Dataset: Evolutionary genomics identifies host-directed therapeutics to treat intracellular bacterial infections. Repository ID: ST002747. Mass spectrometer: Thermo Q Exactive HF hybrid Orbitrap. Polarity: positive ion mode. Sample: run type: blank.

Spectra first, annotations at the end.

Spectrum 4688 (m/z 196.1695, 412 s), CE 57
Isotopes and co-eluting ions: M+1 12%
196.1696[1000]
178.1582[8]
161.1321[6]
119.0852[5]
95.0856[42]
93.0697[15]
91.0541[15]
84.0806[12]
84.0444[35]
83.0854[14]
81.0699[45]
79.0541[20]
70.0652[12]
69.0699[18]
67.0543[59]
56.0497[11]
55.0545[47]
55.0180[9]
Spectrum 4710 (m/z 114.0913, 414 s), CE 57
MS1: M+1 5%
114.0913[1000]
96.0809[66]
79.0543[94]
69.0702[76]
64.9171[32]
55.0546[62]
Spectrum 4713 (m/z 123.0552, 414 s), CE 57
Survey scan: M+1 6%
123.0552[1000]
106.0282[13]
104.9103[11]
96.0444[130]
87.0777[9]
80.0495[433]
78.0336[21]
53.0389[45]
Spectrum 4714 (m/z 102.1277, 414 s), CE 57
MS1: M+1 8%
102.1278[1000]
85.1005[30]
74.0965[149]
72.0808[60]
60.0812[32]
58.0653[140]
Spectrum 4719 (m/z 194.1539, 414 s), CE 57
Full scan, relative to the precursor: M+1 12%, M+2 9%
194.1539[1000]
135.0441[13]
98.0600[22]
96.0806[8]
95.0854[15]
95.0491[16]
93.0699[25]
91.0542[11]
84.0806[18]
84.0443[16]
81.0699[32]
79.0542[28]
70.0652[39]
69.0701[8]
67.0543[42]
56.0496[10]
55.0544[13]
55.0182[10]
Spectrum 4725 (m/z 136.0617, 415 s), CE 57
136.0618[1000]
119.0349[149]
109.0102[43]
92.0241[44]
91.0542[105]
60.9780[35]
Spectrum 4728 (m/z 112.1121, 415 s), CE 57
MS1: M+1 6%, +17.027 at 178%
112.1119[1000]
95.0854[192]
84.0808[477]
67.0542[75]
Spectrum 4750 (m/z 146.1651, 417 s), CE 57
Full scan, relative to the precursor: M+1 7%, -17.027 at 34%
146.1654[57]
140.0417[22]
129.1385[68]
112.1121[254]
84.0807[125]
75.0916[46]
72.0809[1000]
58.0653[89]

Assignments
4688 (196.1695): Likely formula C12H21NO ([M+H]+, ion C12H22NO+).
Peak assignments: m/z 196.1696 C12H22NO+ precursor | m/z 178.1582 C12H20N+ (loss of H2O) | m/z 161.1321 C12H17+ (loss of H2O + NH3) | m/z 119.0852 C9H11+ (loss of C3H11NO) | m/z 95.0856 C7H11+ | m/z 93.0697 C7H9+ | m/z 91.0541 C7H7+ | m/z 84.0806 C5H10N+ | m/z 84.0444 C4H6NO+ | m/z 83.0854 C6H11+ | m/z 81.0699 C6H9+ | m/z 79.0541 C6H7+ | m/z 70.0652 C4H8N+ | m/z 69.0699 C5H9+ | m/z 67.0543 C5H7+ | m/z 56.0497 C3H6N+ | m/z 55.0545 C4H7+ | m/z 55.0180 C3H3O+
Candidates for C12H21NO [M+H]+, with the chance of each: 5-[(E)-oct-1-enyl]pyrrolidin-2-one, CCCCCCC=CC1CCC(=O)N1: 16% | not listed: 84%
4710 (114.0913): Composition C6H12NO+; not identified further.
Peak assignments: m/z 114.0913 C6H12NO+ precursor | m/z 96.0809 C6H10N+ (loss of H2O) | m/z 79.0543 C6H7+ (loss of H2O + NH3) | m/z 69.0702 C5H9+ (loss of CH3NO) | m/z 55.0546 C4H7+ (loss of C2H5NO)
4713 (123.0552): Neutral formula C6H6N2O ([M+H]+); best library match Nicotinamide, SMILES N=C(O)c1cccnc1.
Peak assignments: m/z 123.0552 C6H7N2O+ precursor | m/z 106.0282 C6H4NO+ (loss of NH3) | m/z 96.0444 C5H6NO+ (loss of HCN) | m/z 80.0495 C5H6N+ (loss of HNCO) | m/z 78.0336 C5H4N+ (loss of CH3NO) | m/z 53.0389 C4H5+ (loss of C2H2N2O)
4714 (102.1277): Likely formula C6H15N ([M+H]+, ion C6H16N+). Class: Organonitrogen compounds.
Peak assignments: m/z 102.1278 C6H16N+ precursor | m/z 85.1005 C6H13+ (loss of NH3) | m/z 74.0965 C4H12N+ (loss of C2H4) | m/z 72.0808 C4H10N+ (loss of C2H6) | m/z 60.0812 C3H10N+ (loss of C3H6) | m/z 58.0653 C3H8N+ (loss of C3H8)
Candidates for C6H15N [M+H]+, with the chance of each: Triethylamine, CCN(CC)CC: 37% | hexylamine, CCCCCCN: 15% | 2-methylpentan-1-amine, CCCC(C)CN: 3% | not listed: 45%
4719 (194.1539): Likely formula C12H19NO ([M+H]+, ion C12H20NO+). (p = 0.86).
Peak assignments: m/z 194.1539 C12H20NO+ precursor | m/z 98.0600 C5H8NO+ (loss of C7H12) | m/z 96.0806 C6H10N+ (loss of C6H10O) | m/z 95.0854 C7H11+ (loss of C5H9NO) | m/z 95.0491 C6H7O+ (loss of C6H13N) | m/z 93.0699 C7H9+ | m/z 91.0542 C7H7+ | m/z 84.0806 C5H10N+ | m/z 84.0443 C4H6NO+ | m/z 81.0699 C6H9+ | m/z 79.0542 C6H7+ | m/z 70.0652 C4H8N+ | m/z 69.0701 C5H9+ | m/z 67.0543 C5H7+ | m/z 56.0496 C3H6N+ | m/z 55.0544 C4H7+ | m/z 55.0182 C3H3O+
Candidates for C12H19NO [M+H]+, with the chance of each: 1-azatricyclo[7.3.1.05,13]tridecan-2-one, O=C1CCC2CCCC3CCCN1C32: 15% | 4-methyl-9-azatricyclo[7.3.0.03,5]dodecan-8-one, CC1C2CCC(=O)N3CCCC3CC12: 6% | C=CCC1CCCC(=O)N2CCCC12: 5% | not listed: 74%
4725 (136.0617): Composition C5H6N5+; not identified further. (p = 1.00).
Peak assignments: m/z 136.0618 C5H6N5+ precursor | m/z 119.0349 C5H3N4+ (loss of NH3) | m/z 92.0241 C4H2N3+ (loss of CH4N2)
4728 (112.1121): Composition C7H14N+; not identified further. Possibly formed in the source.
Peak assignments: m/z 112.1119 C7H14N+ precursor | m/z 95.0854 C7H11+ (loss of NH3) | m/z 84.0808 C5H10N+ (loss of C2H4) | m/z 67.0542 C5H7+ (loss of C2H7N)
4750 (146.1651): C7H19N3, seen as [M+H]+. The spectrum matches spermidine, C(N)CCCNCCCN (MSI level 2). Belongs to Organonitrogen compounds.
Peak assignments: m/z 146.1654 C7H20N3+ precursor | m/z 129.1385 C7H17N2+ (loss of NH3) | m/z 75.0916 C3H11N2+ (loss of C4H9N) | m/z 72.0809 C4H10N+ (*CCCCN) | m/z 58.0653 C3H8N+ (loss of C4H12N2)
